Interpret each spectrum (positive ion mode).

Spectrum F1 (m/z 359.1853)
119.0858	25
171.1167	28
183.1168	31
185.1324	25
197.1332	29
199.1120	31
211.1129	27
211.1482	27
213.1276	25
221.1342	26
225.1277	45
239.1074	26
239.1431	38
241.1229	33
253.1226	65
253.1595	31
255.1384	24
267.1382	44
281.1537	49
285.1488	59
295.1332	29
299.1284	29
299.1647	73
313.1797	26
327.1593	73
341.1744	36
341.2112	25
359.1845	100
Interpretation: Ion formula C21H27O5+; adduct and structure open. (p = 1.00). RT 593 s.
Peak assignments: 359.1845 C21H27O5+ (precursor) | 327.1593 C20H23O4+ | 313.1797 C20H25O3+ | 299.1647 C19H23O3+ | 299.1284 C18H19O4+ | 295.1332 C19H19O3+ | 285.1488 C18H21O3+ | 281.1537 C19H21O2+ | 267.1382 C18H19O2+ | 255.1384 C17H19O2+ | 253.1595 C18H21O+ | 253.1226 C17H17O2+ | 241.1229 C16H17O2+ | 239.1431 C17H19O+ | 239.1074 C16H15O2+ | 225.1277 C16H17O+ | 221.1342 C17H17+ | 213.1276 C15H17O+ | 211.1482 C16H19+ | 211.1129 C15H15O+ | 199.1120 C14H15O+ | 197.1332 C15H17+ | 185.1324 C14H17+ | 183.1168 C14H15+ | 171.1167 C13H15+ | 119.0858 C9H11+

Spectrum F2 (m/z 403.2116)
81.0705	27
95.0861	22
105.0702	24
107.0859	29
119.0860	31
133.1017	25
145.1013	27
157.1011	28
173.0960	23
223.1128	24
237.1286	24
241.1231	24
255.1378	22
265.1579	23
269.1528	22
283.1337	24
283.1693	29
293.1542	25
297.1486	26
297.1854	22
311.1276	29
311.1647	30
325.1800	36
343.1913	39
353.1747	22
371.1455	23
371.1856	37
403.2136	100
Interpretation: Ion formula C23H31O6+; adduct and structure open. (p = 0.99). RT 594 s.
Peak assignments: 403.2136 C23H31O6+ (precursor) | 371.1856 C22H27O5+ | 353.1747 C22H25O4+ | 343.1913 C21H27O4+ | 325.1800 C21H25O3+ | 311.1647 C20H23O3+ | 297.1854 C20H25O2+ | 297.1486 C19H21O3+ | 293.1542 C20H21O2+ | 283.1693 C19H23O2+ | 283.1337 C18H19O3+ | 241.1231 C16H17O2+ | 237.1286 C17H17O+ | 223.1128 C16H15O+ | 173.0960 C12H13O+ | 157.1011 C12H13+ | 145.1013 C11H13+ | 133.1017 C10H13+ | 119.0860 C9H11+ | 107.0859 C8H11+ | 105.0702 C8H9+ | 95.0861 C7H11+ | 81.0705 C6H9+

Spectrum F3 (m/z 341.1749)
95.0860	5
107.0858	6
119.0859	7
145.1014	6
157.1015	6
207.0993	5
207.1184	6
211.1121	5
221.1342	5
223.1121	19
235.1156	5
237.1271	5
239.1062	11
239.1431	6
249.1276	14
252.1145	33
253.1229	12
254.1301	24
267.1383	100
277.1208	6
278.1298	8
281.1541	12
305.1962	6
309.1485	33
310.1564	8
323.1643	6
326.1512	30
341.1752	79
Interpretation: Ion formula C21H25O4+; adduct and structure open. (p = 0.99). RT 594 s.
Peak assignments: 341.1752 C21H25O4+ (precursor) | 326.1512 C20H22O4+• | 323.1643 C21H23O3+ | 309.1485 C20H21O3+ | 281.1541 C19H21O2+ | 267.1383 C18H19O2+ | 254.1301 C17H18O2+• | 253.1229 C17H17O2+ | 252.1145 C17H16O2+• | 249.1276 C18H17O+ | 239.1431 C17H19O+ | 223.1121 C16H15O+ | 221.1342 C17H17+ | 211.1121 C15H15O+ | 207.1184 C16H15+ | 157.1015 C12H13+ | 145.1014 C11H13+ | 119.0859 C9H11+ | 107.0858 C8H11+ | 95.0860 C7H11+

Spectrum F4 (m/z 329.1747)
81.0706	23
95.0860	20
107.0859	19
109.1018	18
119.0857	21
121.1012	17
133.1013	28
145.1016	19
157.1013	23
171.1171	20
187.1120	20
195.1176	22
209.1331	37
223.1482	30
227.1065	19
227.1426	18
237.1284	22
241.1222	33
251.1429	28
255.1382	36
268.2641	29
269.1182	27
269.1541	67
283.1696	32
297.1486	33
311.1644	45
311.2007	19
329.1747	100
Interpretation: Ion formula C20H25O4+; adduct and structure open. (p = 0.99). RT 596 s.
Peak assignments: 329.1747 C20H25O4+ (precursor) | 311.1644 C20H23O3+ | 297.1486 C19H21O3+ | 283.1696 C19H23O2+ | 269.1541 C18H21O2+ | 269.1182 C17H17O3+ | 255.1382 C17H19O2+ | 251.1429 C18H19O+ | 241.1222 C16H17O2+ | 237.1284 C17H17O+ | 227.1065 C15H15O2+ | 223.1482 C17H19+ | 209.1331 C16H17+ | 195.1176 C15H15+ | 187.1120 C13H15O+ | 171.1171 C13H15+ | 157.1013 C12H13+ | 145.1016 C11H13+ | 133.1013 C10H13+ | 121.1012 C9H13+ | 119.0857 C9H11+ | 109.1018 C8H13+ | 107.0859 C8H11+ | 95.0860 C7H11+ | 81.0706 C6H9+

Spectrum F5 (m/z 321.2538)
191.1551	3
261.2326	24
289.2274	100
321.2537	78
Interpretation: Ion C19H33N2O2+, likely [M+H]+ of C19H32N2O2; structure open. (p = 0.95). RT 597 s.
Peak assignments: 321.2537 C19H33N2O2+ (precursor) | 289.2274 C18H29N2O+ | 261.2326 C17H29N2+

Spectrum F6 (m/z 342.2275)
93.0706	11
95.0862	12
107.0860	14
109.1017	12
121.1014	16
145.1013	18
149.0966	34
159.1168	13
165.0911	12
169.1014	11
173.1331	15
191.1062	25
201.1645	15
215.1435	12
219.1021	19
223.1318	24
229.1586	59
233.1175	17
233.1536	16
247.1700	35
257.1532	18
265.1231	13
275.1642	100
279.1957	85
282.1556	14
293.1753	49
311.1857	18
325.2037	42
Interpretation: Ion C18H32NO5+, likely [M+NH4]+ of C18H28O5; structure open. (p = 0.97). RT 599 s.
Peak assignments: 311.1857 C17H27O5+ | 293.1753 C17H25O4+ | 279.1957 C17H27O3+ | 275.1642 C17H23O3+ | 247.1700 C16H23O2+ | 233.1536 C15H21O2+ | 229.1586 C16H21O+ | 215.1435 C15H19O+ | 201.1645 C15H21+ | 173.1331 C13H17+ | 169.1014 C13H13+ | 165.0911 C10H13O2+ | 159.1168 C12H15+ | 149.0966 C10H13O+ | 145.1013 C11H13+ | 121.1014 C9H13+ | 109.1017 C8H13+ | 107.0860 C8H11+ | 95.0862 C7H11+ | 93.0706 C7H9+

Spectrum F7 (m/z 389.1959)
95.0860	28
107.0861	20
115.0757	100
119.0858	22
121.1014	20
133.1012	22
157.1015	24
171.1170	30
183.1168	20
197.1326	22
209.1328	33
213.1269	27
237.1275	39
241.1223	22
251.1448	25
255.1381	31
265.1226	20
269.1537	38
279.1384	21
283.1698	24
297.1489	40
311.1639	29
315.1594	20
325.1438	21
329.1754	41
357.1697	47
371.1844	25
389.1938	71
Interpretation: No annotation. RT 601 s.

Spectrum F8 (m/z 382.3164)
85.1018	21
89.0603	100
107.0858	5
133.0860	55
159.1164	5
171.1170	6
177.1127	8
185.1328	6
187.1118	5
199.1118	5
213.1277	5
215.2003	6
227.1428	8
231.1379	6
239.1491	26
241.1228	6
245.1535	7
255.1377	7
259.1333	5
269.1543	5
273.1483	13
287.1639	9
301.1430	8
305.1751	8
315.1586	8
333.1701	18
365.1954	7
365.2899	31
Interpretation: Ion C19H44NO6+, likely [M+NH4]+ of C19H40O6; structure open. (p = 0.99). RT 602 s.
Peak assignments: 365.2899 C19H41O6+ | 239.1491 C10H23O6+ | 185.1328 C14H17+ | 177.1127 C8H17O4+ | 171.1170 C13H15+ | 159.1164 C12H15+ | 133.0860 C6H13O3+ | 107.0858 C8H11+ | 89.0603 C4H9O2+ | 85.1018 C6H13+
Structure candidates for C19H40O6 [M+NH4]+, most likely first: 3,6,9,12,15-Pentaoxatetracosan-1-ol, CCCCCCCCCOCCOCCOCCOCCOCCO 0.18 | none of these 0.82

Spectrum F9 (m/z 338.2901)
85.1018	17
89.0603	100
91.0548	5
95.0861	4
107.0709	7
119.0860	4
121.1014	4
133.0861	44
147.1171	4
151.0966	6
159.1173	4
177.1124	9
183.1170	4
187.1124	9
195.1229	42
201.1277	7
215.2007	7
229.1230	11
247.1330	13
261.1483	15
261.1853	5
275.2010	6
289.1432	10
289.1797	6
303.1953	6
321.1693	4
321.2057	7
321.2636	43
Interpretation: Ion C17H40NO5+, likely [M+NH4]+ of C17H36O5; structure open. (p = 0.94). RT 602 s.
Peak assignments: 321.2636 C17H37O5+ | 195.1229 C8H19O5+ | 151.0966 C6H15O4+ | 121.1014 C9H13+ | 119.0860 C9H11+ | 107.0709 C4H11O3+ | 91.0548 C7H7+ | 85.1018 C6H13+
Structure candidates for C17H36O5 [M+NH4]+, most likely first: 2-[2-[2-(2-nonoxyethoxy)ethoxy]ethoxy]ethanol, CCCCCCCCCOCCOCCOCCOCCO 0.34 | 2-[2-[2-[2-(7-methyloctoxy)ethoxy]ethoxy]ethoxy]ethanol, CC(C)CCCCCCOCCOCCOCCOCCO 0.06 | none of these 0.60

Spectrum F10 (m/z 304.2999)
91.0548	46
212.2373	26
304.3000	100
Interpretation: Ion formula C21H38N+; adduct and structure open. (p = 1.00). RT 602 s.
Peak assignments: 304.3000 C21H38N+ (precursor) | 212.2373 C14H30N+ | 91.0548 C7H7+

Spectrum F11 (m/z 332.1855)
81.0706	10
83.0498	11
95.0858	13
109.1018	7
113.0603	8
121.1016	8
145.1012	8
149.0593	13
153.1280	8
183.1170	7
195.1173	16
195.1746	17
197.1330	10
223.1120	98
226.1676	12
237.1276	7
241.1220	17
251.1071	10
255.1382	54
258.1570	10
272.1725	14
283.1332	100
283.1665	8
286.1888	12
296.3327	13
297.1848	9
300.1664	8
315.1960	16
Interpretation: Ion C19H26NO4+, likely [M+NH4]+ of C19H22O4; structure open. (p = 0.93). RT 607 s.
Peak assignments: 283.1332 C18H19O3+ | 255.1382 C17H19O2+ | 251.1071 C17H15O2+ | 237.1276 C17H17O+ | 223.1120 C16H15O+ | 197.1330 C15H17+ | 195.1746 C13H23O+ | 195.1173 C15H15+ | 183.1170 C14H15+ | 153.1280 C10H17O+ | 149.0593 C9H9O2+ | 145.1012 C11H13+ | 121.1016 C9H13+ | 113.0603 C6H9O2+ | 109.1018 C8H13+ | 95.0858 C7H11+ | 83.0498 C5H7O+ | 81.0706 C6H9+

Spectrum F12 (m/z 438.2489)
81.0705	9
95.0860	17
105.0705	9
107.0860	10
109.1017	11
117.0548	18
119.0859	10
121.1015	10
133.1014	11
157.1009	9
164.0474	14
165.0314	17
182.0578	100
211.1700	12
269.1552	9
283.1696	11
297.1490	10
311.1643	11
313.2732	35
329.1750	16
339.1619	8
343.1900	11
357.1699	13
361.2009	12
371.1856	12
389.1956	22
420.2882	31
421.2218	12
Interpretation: Ion C23H36NO7+, likely [M+NH4]+ of C23H32O7; structure open. (p = 0.98). RT 608 s.
Peak assignments: 371.1856 C22H27O5+ | 361.2009 C21H29O5+ | 357.1699 C21H25O5+ | 329.1750 C20H25O4+ | 311.1643 C20H23O3+ | 211.1700 C13H23O2+ | 182.0578 C9H10O4+• | 164.0474 C9H8O3+• | 157.1009 C12H13+ | 133.1014 C10H13+ | 121.1015 C9H13+ | 119.0859 C9H11+ | 117.0548 C5H9O3+ | 109.1017 C8H13+ | 107.0860 C8H11+ | 105.0705 C8H9+ | 95.0860 C7H11+ | 81.0705 C6H9+

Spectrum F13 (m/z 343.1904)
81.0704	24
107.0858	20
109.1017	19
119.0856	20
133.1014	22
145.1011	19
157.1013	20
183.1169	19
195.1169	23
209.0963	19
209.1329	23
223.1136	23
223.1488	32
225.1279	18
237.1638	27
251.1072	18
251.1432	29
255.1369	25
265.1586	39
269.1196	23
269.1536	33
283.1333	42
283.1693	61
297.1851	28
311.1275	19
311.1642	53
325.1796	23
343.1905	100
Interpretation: Ion formula C21H27O4+; adduct and structure open. (p = 1.00). RT 609 s.
Peak assignments: 343.1905 C21H27O4+ (precursor) | 311.1642 C20H23O3+ | 297.1851 C20H25O2+ | 283.1693 C19H23O2+ | 283.1333 C18H19O3+ | 269.1536 C18H21O2+ | 251.1432 C18H19O+ | 237.1638 C18H21+ | 225.1279 C16H17O+ | 223.1488 C17H19+ | 209.1329 C16H17+ | 209.0963 C15H13O+ | 195.1169 C15H15+ | 183.1169 C14H15+ | 157.1013 C12H13+ | 145.1011 C11H13+ | 133.1014 C10H13+ | 119.0856 C9H11+ | 109.1017 C8H13+ | 107.0858 C8H11+ | 81.0704 C6H9+

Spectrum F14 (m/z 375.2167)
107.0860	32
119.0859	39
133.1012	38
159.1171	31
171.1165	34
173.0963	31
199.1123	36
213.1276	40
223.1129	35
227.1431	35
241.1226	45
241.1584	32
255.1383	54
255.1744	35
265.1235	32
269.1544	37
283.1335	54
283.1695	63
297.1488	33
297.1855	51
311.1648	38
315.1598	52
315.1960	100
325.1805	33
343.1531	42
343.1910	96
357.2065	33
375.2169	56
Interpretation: Ion formula C22H31O5+; adduct and structure open. (p = 1.00). RT 610 s.
Peak assignments: 375.2169 C22H31O5+ (precursor) | 357.2065 C22H29O4+ | 343.1910 C21H27O4+ | 325.1805 C21H25O3+ | 315.1960 C20H27O3+ | 315.1598 C19H23O4+ | 311.1648 C20H23O3+ | 297.1855 C20H25O2+ | 297.1488 C19H21O3+ | 283.1695 C19H23O2+ | 269.1544 C18H21O2+ | 255.1744 C18H23O+ | 255.1383 C17H19O2+ | 241.1226 C16H17O2+ | 227.1431 C16H19O+ | 213.1276 C15H17O+ | 199.1123 C14H15O+ | 173.0963 C12H13O+ | 171.1165 C13H15+ | 159.1171 C12H15+ | 133.1012 C10H13+ | 119.0859 C9H11+ | 107.0860 C8H11+

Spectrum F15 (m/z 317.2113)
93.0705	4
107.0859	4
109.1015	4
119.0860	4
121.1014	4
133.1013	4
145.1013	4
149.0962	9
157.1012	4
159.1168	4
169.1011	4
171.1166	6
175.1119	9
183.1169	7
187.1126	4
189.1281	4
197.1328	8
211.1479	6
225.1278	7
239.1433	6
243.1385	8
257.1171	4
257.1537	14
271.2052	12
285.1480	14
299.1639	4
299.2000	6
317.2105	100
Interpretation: Ion formula C20H29O3+; adduct and structure open. (p = 1.00). RT 612 s.
Peak assignments: 317.2105 C20H29O3+ (precursor) | 257.1537 C17H21O2+ | 243.1385 C16H19O2+ | 239.1433 C17H19O+ | 211.1479 C16H19+ | 197.1328 C15H17+ | 189.1281 C13H17O+ | 187.1126 C13H15O+ | 183.1169 C14H15+ | 175.1119 C12H15O+ | 171.1166 C13H15+ | 169.1011 C13H13+ | 159.1168 C12H15+ | 157.1012 C12H13+ | 149.0962 C10H13O+ | 145.1013 C11H13+ | 133.1013 C10H13+ | 121.1014 C9H13+ | 119.0860 C9H11+ | 109.1015 C8H13+ | 107.0859 C8H11+ | 93.0705 C7H9+

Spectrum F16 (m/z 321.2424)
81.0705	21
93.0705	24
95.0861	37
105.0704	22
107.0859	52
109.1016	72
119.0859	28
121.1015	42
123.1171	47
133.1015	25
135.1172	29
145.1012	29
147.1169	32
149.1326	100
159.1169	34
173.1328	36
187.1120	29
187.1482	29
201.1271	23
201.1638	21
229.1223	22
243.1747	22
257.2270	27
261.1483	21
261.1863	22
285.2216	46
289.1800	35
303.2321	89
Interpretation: Ion formula C20H33O3+; adduct and structure open. (p = 1.00). RT 613 s.
Peak assignments: 303.2321 C20H31O2+ | 285.2216 C20H29O+ | 261.1863 C17H25O2+ | 257.2270 C19H29+ | 243.1747 C17H23O+ | 201.1638 C15H21+ | 187.1482 C14H19+ | 173.1328 C13H17+ | 159.1169 C12H15+ | 149.1326 C11H17+ | 147.1169 C11H15+ | 145.1012 C11H13+ | 135.1172 C10H15+ | 133.1015 C10H13+ | 123.1171 C9H15+ | 121.1015 C9H13+ | 119.0859 C9H11+ | 109.1016 C8H13+ | 107.0859 C8H11+ | 105.0704 C8H9+ | 95.0861 C7H11+ | 93.0705 C7H9+ | 81.0705 C6H9+

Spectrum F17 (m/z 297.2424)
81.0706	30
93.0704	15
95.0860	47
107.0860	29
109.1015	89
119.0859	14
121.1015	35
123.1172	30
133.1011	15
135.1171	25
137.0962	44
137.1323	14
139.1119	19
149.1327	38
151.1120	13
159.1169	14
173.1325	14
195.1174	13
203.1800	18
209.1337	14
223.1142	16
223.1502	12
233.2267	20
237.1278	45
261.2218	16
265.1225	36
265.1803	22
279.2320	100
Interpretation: Ion formula C18H33O3+; adduct and structure open. (p = 1.00). RT 614 s.
Peak assignments: 279.2320 C18H31O2+ | 261.2218 C18H29O+ | 233.2267 C17H29+ | 203.1800 C15H23+ | 159.1169 C12H15+ | 151.1120 C10H15O+ | 149.1327 C11H17+ | 139.1119 C9H15O+ | 137.1323 C10H17+ | 137.0962 C9H13O+ | 135.1171 C10H15+ | 133.1011 C10H13+ | 123.1172 C9H15+ | 121.1015 C9H13+ | 119.0859 C9H11+ | 109.1015 C8H13+ | 107.0860 C8H11+ | 95.0860 C7H11+ | 93.0704 C7H9+ | 81.0706 C6H9+

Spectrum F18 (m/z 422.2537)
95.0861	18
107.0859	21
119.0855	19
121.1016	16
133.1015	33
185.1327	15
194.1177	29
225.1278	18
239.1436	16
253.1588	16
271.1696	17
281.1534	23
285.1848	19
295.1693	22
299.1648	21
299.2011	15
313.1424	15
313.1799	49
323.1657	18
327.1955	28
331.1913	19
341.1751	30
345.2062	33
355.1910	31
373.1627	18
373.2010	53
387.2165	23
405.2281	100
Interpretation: Ion formula C23H36NO6+; adduct and structure open. (p = 1.00). RT 615 s.
Peak assignments: 405.2281 C23H33O6+ | 373.2010 C22H29O5+ | 355.1910 C22H27O4+ | 345.2062 C21H29O4+ | 341.1751 C21H25O4+ | 331.1913 C20H27O4+ | 327.1955 C21H27O3+ | 323.1657 C21H23O3+ | 313.1799 C20H25O3+ | 299.2011 C20H27O2+ | 295.1693 C20H23O2+ | 271.1696 C18H23O2+ | 225.1278 C16H17O+ | 194.1177 C11H16NO2+ | 185.1327 C14H17+ | 133.1015 C10H13+ | 121.1016 C9H13+ | 119.0855 C9H11+ | 107.0859 C8H11+ | 95.0861 C7H11+

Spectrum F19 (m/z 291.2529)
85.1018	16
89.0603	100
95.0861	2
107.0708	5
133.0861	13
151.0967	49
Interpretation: Ion formula C16H35O4+; adduct and structure open. (p = 1.00). RT 619 s.
Peak assignments: 151.0967 C6H15O4+ | 107.0708 C4H11O3+ | 85.1018 C6H13+

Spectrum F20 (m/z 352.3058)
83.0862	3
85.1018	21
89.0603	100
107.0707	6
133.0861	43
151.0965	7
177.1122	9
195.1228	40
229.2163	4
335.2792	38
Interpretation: Ion C18H42NO5+, likely [M+NH4]+ of C18H38O5; structure open. (p = 0.99). RT 620 s.
Peak assignments: 335.2792 C18H39O5+ | 195.1228 C8H19O5+ | 151.0965 C6H15O4+ | 107.0707 C4H11O3+ | 85.1018 C6H13+
Structure candidates for C18H38O5 [M+NH4]+, most likely first: 2-[2-[2-(2-decoxyethoxy)ethoxy]ethoxy]ethanol, CCCCCCCCCCOCCOCCOCCOCCO 0.37 | 2-[2-[2-[2-(8-methylnonoxy)ethoxy]ethoxy]ethoxy]ethanol, CC(C)CCCCCCCOCCOCCOCCOCCO 0.05 | none of these 0.58

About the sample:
Source given for the study: environmental samples
Instrument: Q Exactive
Preparation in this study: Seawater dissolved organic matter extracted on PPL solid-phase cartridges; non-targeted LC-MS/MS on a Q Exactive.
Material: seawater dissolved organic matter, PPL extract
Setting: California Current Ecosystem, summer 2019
Extract: PPL solid-phase extraction
Study: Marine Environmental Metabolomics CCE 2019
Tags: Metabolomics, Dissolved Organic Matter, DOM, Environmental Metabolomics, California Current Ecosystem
